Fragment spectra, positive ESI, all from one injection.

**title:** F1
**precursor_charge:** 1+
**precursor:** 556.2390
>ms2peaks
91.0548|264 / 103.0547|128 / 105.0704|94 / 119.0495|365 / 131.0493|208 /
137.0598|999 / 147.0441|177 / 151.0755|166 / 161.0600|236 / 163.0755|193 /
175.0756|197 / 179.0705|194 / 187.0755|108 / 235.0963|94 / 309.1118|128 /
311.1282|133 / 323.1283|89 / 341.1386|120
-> The ion is C26H38NO12+. Confidence 1.00. Collision energy 27.5.
Annotated peaks: m/z 235.0963 C13H15O4+; m/z 187.0755 C12H11O2+; m/z 179.0705 C10H11O3+; m/z 175.0756 C11H11O2+; m/z 163.0755 C10H11O2+; m/z 161.0600 C10H9O2+; m/z 151.0755 C9H11O2+; m/z 147.0441 C9H7O2+; m/z 137.0598 C8H9O2+; m/z 131.0493 C9H7O+; m/z 119.0495 C8H7O+; m/z 105.0704 C8H9+; m/z 103.0547 C8H7+; m/z 91.0548 C7H7+

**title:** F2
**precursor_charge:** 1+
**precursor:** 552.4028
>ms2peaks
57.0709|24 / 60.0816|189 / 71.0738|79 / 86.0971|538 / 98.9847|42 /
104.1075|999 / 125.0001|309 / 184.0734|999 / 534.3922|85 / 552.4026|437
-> Level 3: LPC 20:0 | C28H58NO7P | [M+H]+. Collision energy 27.5.
Annotated peaks: m/z 552.4026 C28H59NO7P+ (precursor); m/z 534.3922 C28H57NO6P+ (H2O lost); m/z 184.0734 C5H15NO4P+; m/z 125.0001 C2H6O4P+; m/z 104.1075 C5H14NO+; m/z 98.9847 H4O4P+; m/z 86.0971 C5H12N+; m/z 60.0816 C3H10N+

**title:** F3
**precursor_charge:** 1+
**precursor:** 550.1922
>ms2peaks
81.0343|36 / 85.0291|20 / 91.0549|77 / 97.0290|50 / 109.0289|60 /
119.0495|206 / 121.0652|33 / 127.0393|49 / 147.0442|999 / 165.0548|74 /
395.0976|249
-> C26H32NO12+; most likely C26H28O12 as [M+NH4]+. No structure assigned. Class: Cinnamic acids and derivatives. Confidence 0.99. Collision energy 27.5.
Annotated peaks: m/z 395.0976 C18H19O10+; m/z 165.0548 C9H9O3+; m/z 147.0442 C9H7O2+; m/z 127.0393 C6H7O3+; m/z 119.0495 C8H7O+; m/z 109.0289 C6H5O2+; m/z 97.0290 C5H5O2+; m/z 91.0549 C7H7+

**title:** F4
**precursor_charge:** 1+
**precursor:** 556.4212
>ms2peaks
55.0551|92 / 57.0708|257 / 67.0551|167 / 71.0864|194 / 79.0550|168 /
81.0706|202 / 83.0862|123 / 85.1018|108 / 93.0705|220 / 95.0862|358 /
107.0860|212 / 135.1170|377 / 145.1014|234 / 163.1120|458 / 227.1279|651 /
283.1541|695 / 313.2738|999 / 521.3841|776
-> C31H58NO7+; most likely C31H54O7 as [M+NH4]+. No structure assigned. Class: Glycerolipids. Confidence 0.98. Collision energy 27.5.
Annotated peaks: m/z 521.3841 C31H53O6+ (H2O + NH3 lost); m/z 313.2738 C19H37O3+; m/z 283.1541 C15H23O5+; m/z 227.1279 C12H19O4+; m/z 163.1120 C11H15O+; m/z 145.1014 C11H13+; m/z 135.1170 C10H15+; m/z 107.0860 C8H11+; m/z 95.0862 C7H11+; m/z 93.0705 C7H9+; m/z 85.1018 C6H13+; m/z 83.0862 C6H11+; m/z 81.0706 C6H9+; m/z 79.0550 C6H7+; m/z 71.0864 C5H11+; m/z 67.0551 C5H7+; m/z 57.0708 C4H9+; m/z 55.0551 C4H7+

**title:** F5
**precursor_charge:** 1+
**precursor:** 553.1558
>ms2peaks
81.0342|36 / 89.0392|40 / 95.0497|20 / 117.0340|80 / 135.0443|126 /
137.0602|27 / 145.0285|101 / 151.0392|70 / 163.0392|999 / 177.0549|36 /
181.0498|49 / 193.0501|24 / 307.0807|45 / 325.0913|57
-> C25H29O14+; most likely C25H28O14 as [M+H]+. No structure assigned. Confidence 0.97. Collision energy 27.5.
Annotated peaks: m/z 181.0498 C9H9O4+; m/z 163.0392 C9H7O3+; m/z 151.0392 C8H7O3+; m/z 145.0285 C9H5O2+; m/z 135.0443 C8H7O2+; m/z 117.0340 C8H5O+; m/z 89.0392 C7H5+
Candidates for C25H28O14 [M+H]+, with the chance of each: 0.29 CC1OC(=O)CC2C(C(=O)O)=COC(OC3OC(COC(=O)C=Cc4ccc(O)c(O)c4)C(O)C(O)C3O)C12; 0.08 C=CC1C(OC2OC(COC(=O)C=Cc3ccc(O)c(O)c3)C(O)C(O)C2O)OC=C(C(=O)O)C1CC(=O)O (in silico); 0.63 other

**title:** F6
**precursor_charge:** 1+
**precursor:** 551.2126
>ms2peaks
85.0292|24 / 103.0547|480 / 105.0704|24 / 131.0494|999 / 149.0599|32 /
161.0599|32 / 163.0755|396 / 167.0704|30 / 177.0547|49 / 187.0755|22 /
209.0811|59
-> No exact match. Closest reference: a known compound, COc1ccc(C(OC2OC(CO)C(O)C(O)C2O)C(CO)Oc2ccc(C=CCO)cc2OC)cc1O ([M+H-H2O]+ 521.2017), shifted by +30.0106 (+CH2O). (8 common, 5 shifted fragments) That gives C27H35O12+. Treat the relationship as a lead only. Collision energy 27.5.
Annotated peaks: m/z 209.0811 C11H13O4+; m/z 187.0755 C12H11O2+; m/z 177.0547 C10H9O3+; m/z 167.0704 C9H11O3+; m/z 163.0755 C10H11O2+; m/z 161.0599 C10H9O2+; m/z 149.0599 C9H9O2+; m/z 131.0494 C9H7O+; m/z 105.0704 C8H9+; m/z 103.0547 C8H7+; m/z 85.0292 C4H5O2+

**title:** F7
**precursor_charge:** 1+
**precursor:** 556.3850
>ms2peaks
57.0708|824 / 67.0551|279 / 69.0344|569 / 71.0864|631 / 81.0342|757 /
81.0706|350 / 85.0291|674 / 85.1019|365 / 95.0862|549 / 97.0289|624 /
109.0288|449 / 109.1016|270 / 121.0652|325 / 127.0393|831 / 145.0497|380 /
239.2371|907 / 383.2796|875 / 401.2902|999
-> C30H54NO8+; most likely C30H50O8 as [M+NH4]+. No structure assigned. Confidence 0.99. Collision energy 27.5.
Annotated peaks: m/z 401.2902 C22H41O6+; m/z 383.2796 C22H39O5+; m/z 239.2371 C16H31O+; m/z 145.0497 C6H9O4+; m/z 127.0393 C6H7O3+; m/z 121.0652 C8H9O+; m/z 109.1016 C8H13+; m/z 109.0288 C6H5O2+; m/z 97.0289 C5H5O2+; m/z 95.0862 C7H11+; m/z 85.1019 C6H13+; m/z 85.0291 C4H5O2+; m/z 81.0706 C6H9+; m/z 81.0342 C5H5O+; m/z 71.0864 C5H11+; m/z 69.0344 C4H5O+; m/z 67.0551 C5H7+; m/z 57.0708 C4H9+

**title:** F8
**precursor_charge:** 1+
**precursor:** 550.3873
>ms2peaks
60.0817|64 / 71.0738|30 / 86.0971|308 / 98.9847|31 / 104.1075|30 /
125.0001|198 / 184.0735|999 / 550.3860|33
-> Lipid: LPC 20:1 (C28H56NO7P, [M+H]+). Collision energy 27.5.
Annotated peaks: m/z 550.3860 C28H57NO7P+ (precursor); m/z 184.0735 C5H15NO4P+; m/z 125.0001 C2H6O4P+; m/z 86.0971 C5H12N+; m/z 60.0817 C3H10N+

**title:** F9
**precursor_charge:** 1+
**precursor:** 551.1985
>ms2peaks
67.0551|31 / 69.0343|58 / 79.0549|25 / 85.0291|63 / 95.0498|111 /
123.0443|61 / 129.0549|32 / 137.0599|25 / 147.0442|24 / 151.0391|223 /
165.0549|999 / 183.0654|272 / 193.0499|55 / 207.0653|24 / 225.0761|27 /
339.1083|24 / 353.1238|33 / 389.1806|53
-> C23H35O15+; most likely C23H34O15 as [M+H]+. No structure assigned. Confidence 0.91. Collision energy 27.5.
Annotated peaks: m/z 389.1806 C18H29O9+; m/z 193.0499 C10H9O4+; m/z 183.0654 C9H11O4+; m/z 165.0549 C9H9O3+; m/z 151.0391 C8H7O3+; m/z 123.0443 C7H7O2+; m/z 95.0498 C6H7O+; m/z 85.0291 C4H5O2+; m/z 69.0343 C4H5O+

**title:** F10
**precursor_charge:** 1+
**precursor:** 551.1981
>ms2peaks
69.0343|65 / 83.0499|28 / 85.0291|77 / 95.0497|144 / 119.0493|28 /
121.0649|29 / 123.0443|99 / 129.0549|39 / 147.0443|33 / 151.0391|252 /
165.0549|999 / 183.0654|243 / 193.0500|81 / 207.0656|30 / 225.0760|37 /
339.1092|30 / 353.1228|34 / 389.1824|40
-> C23H35O15+; most likely C23H34O15 as [M+H]+. No structure assigned. Confidence 0.91. Collision energy 27.5.
Annotated peaks: m/z 389.1824 C18H29O9+; m/z 193.0500 C10H9O4+; m/z 183.0654 C9H11O4+; m/z 165.0549 C9H9O3+; m/z 151.0391 C8H7O3+; m/z 123.0443 C7H7O2+; m/z 95.0497 C6H7O+; m/z 85.0291 C4H5O2+; m/z 69.0343 C4H5O+

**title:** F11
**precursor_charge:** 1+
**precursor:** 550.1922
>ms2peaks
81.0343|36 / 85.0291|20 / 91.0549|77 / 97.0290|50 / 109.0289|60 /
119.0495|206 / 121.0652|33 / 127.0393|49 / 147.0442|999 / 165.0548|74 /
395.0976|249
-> C26H32NO12+; most likely C26H28O12 as [M+NH4]+. No structure assigned. Class: Cinnamic acids and derivatives. Confidence 0.99. Collision energy 27.5.
Annotated peaks: m/z 395.0976 C18H19O10+; m/z 165.0548 C9H9O3+; m/z 147.0442 C9H7O2+; m/z 127.0393 C6H7O3+; m/z 119.0495 C8H7O+; m/z 109.0289 C6H5O2+; m/z 97.0290 C5H5O2+; m/z 91.0549 C7H7+

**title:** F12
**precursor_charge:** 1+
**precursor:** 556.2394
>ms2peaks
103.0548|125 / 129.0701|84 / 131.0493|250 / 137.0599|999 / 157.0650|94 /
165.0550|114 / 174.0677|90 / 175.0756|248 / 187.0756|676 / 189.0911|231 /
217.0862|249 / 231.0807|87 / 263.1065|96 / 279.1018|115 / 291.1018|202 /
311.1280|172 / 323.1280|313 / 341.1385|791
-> [M+NH4]+ of C26H34O12: COc1cc(C(O)C2COC(c3ccc(OC4OC(CO)C(O)C(O)C4O)c(OC)c3)C2CO)ccc1O, or an isomer much like it. Class: Lignan glycosides. Confidence 0.92. Collision energy 27.5.
Annotated peaks: m/z 291.1018 C19H15O3+; m/z 279.1018 C18H15O3+; m/z 263.1065 C18H15O2+; m/z 231.0807 C17H11O+; m/z 217.0862 C13H13O3+; m/z 189.0911 C12H13O2+; m/z 187.0756 C12H11O2+; m/z 175.0756 C11H11O2+; m/z 165.0550 C9H9O3+; m/z 157.0650 C11H9O+; m/z 137.0599 C8H9O2+; m/z 131.0493 C9H7O+; m/z 129.0701 C10H9+; m/z 103.0548 C8H7+
Candidates for C26H34O12 [M+NH4]+, with the chance of each: 0.08 olivil 4-O-glucopyranoside, COc1cc(CC2(O)COC(c3ccc(OC4OC(CO)C(O)C(O)C4O)c(OC)c3)C2CO)ccc1O; 0.08 COc1cc(C(O)C2COC(c3ccc(OC4OC(CO)C(O)C(O)C4O)c(OC)c3)C2CO)ccc1O; 0.06 Olivil 4'-O-glucoside, COc1cc(C2OCC(O)(Cc3ccc(OC4OC(CO)C(O)C(O)C4O)c(OC)c3)C2CO)ccc1O; 0.05 COc1cc2c(cc1O)CC(O)(CO)C(CO)C2c1ccc(OC2OC(CO)C(O)C(O)C2O)c(OC)c1; 0.04 Tanegoside (Not validated), COc1cc(C2OCC(C(OC3OC(CO)C(O)C(O)C3O)c3ccc(O)c(OC)c3)C2CO)ccc1O; 0.69 other

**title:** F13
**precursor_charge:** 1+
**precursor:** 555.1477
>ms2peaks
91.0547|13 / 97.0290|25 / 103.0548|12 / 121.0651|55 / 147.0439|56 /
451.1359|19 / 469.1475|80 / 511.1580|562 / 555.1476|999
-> C26H28NaO12+; most likely C26H28O12 as [M+Na]+. No structure assigned. Confidence 0.97. Collision energy 27.5.
Annotated peaks: m/z 555.1476 C26H28NaO12+ (precursor); m/z 511.1580 C25H28NaO10+ (CO2 lost); m/z 469.1475 C23H26NaO9+ (C3H2O3 lost); m/z 147.0439 C9H7O2+; m/z 121.0651 C8H9O+; m/z 97.0290 C5H5O2+

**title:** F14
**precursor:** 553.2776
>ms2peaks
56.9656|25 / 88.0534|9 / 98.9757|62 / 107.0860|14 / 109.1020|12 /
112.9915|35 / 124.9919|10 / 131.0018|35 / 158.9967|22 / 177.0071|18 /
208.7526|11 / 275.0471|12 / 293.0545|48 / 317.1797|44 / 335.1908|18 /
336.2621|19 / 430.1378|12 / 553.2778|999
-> Unassigned. Collision energy 27.5.

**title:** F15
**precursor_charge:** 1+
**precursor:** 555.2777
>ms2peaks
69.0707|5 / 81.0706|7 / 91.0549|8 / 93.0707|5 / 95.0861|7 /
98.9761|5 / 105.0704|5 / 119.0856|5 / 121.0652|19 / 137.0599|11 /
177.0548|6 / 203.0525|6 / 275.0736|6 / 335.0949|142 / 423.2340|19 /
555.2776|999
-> C26H44NaO11+; most likely C26H44O11 as [M+Na]+. No structure assigned. Confidence 0.96. Collision energy 27.5.
Annotated peaks: m/z 555.2776 C26H44NaO11+ (precursor); m/z 335.0949 C11H20NaO10+; m/z 275.0736 C9H16NaO8+; m/z 203.0525 C6H12NaO6+; m/z 177.0548 C10H9O3+; m/z 137.0599 C8H9O2+; m/z 121.0652 C8H9O+; m/z 95.0861 C7H11+; m/z 91.0549 C7H7+; m/z 81.0706 C6H9+

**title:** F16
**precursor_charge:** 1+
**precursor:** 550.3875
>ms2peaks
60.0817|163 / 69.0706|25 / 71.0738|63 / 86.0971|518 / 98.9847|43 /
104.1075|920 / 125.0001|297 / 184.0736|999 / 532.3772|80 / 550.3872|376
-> Fragments are those of a lysophosphatidylcholine. Mass fits LPC 20:1, C28H56NO7P, as [M+H]+. Collision energy 27.5.
Annotated peaks: m/z 550.3872 C28H57NO7P+ (precursor); m/z 532.3772 C28H55NO6P+ (H2O lost); m/z 184.0736 C5H15NO4P+; m/z 125.0001 C2H6O4P+; m/z 104.1075 C5H14NO+; m/z 98.9847 H4O4P+; m/z 86.0971 C5H12N+; m/z 60.0817 C3H10N+

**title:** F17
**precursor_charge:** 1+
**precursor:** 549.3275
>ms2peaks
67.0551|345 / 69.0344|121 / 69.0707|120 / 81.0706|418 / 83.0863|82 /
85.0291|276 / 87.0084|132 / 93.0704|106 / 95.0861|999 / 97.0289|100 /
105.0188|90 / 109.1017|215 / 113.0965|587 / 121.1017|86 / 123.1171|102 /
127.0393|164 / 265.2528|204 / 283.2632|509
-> The ion is C27H49O11+. Confidence 0.94. Collision energy 27.5.
Annotated peaks: m/z 283.2632 C18H35O2+; m/z 265.2528 C18H33O+; m/z 127.0393 C6H7O3+; m/z 123.1171 C9H15+; m/z 121.1017 C9H13+; m/z 113.0965 C7H13O+; m/z 109.1017 C8H13+; m/z 105.0188 C3H5O4+; m/z 97.0289 C5H5O2+; m/z 95.0861 C7H11+; m/z 93.0704 C7H9+; m/z 87.0084 C3H3O3+; m/z 85.0291 C4H5O2+; m/z 83.0863 C6H11+; m/z 81.0706 C6H9+; m/z 69.0707 C5H9+; m/z 69.0344 C4H5O+; m/z 67.0551 C5H7+

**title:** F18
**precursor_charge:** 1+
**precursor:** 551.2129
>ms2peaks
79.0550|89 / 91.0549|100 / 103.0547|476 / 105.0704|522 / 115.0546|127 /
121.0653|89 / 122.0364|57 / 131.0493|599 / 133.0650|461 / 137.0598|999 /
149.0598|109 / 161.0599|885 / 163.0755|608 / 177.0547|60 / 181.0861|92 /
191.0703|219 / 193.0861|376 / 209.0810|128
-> C27H35O12+; most likely C27H34O12 as [M+H]+. No structure assigned. Confidence 0.72. Collision energy 27.5.
Annotated peaks: m/z 209.0810 C11H13O4+; m/z 193.0861 C11H13O3+; m/z 191.0703 C11H11O3+; m/z 181.0861 C10H13O3+; m/z 177.0547 C10H9O3+; m/z 163.0755 C10H11O2+; m/z 161.0599 C10H9O2+; m/z 149.0598 C9H9O2+; m/z 137.0598 C8H9O2+; m/z 133.0650 C9H9O+; m/z 131.0493 C9H7O+; m/z 121.0653 C8H9O+; m/z 115.0546 C9H7+; m/z 105.0704 C8H9+; m/z 103.0547 C8H7+; m/z 91.0549 C7H7+; m/z 79.0550 C6H7+

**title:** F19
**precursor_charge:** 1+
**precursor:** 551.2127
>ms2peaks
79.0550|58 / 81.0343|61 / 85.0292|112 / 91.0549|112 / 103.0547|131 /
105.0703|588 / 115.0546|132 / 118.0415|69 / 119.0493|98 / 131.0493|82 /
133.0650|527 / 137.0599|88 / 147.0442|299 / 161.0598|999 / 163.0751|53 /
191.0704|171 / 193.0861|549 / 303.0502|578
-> The ion is C27H35O12+. Confidence 1.00. Collision energy 27.5.
Annotated peaks: m/z 303.0502 C15H11O7+; m/z 193.0861 C11H13O3+; m/z 191.0704 C11H11O3+; m/z 163.0751 C10H11O2+; m/z 161.0598 C10H9O2+; m/z 147.0442 C9H7O2+; m/z 137.0599 C8H9O2+; m/z 133.0650 C9H9O+; m/z 131.0493 C9H7O+; m/z 119.0493 C8H7O+; m/z 115.0546 C9H7+; m/z 105.0703 C8H9+; m/z 103.0547 C8H7+; m/z 91.0549 C7H7+; m/z 85.0292 C4H5O2+; m/z 81.0343 C5H5O+; m/z 79.0550 C6H7+

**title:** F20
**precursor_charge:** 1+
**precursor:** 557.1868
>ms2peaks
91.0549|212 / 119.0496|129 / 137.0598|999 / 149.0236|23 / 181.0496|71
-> The ion is C25H33O14+. Class: Prenol lipids. Confidence 0.97. Collision energy 27.5.
Annotated peaks: m/z 181.0496 C9H9O4+; m/z 137.0598 C8H9O2+; m/z 119.0496 C8H7O+; m/z 91.0549 C7H7+

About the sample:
Study organism: Osmanthus fragrans
Mass spectrometer: Q Exactive
Study: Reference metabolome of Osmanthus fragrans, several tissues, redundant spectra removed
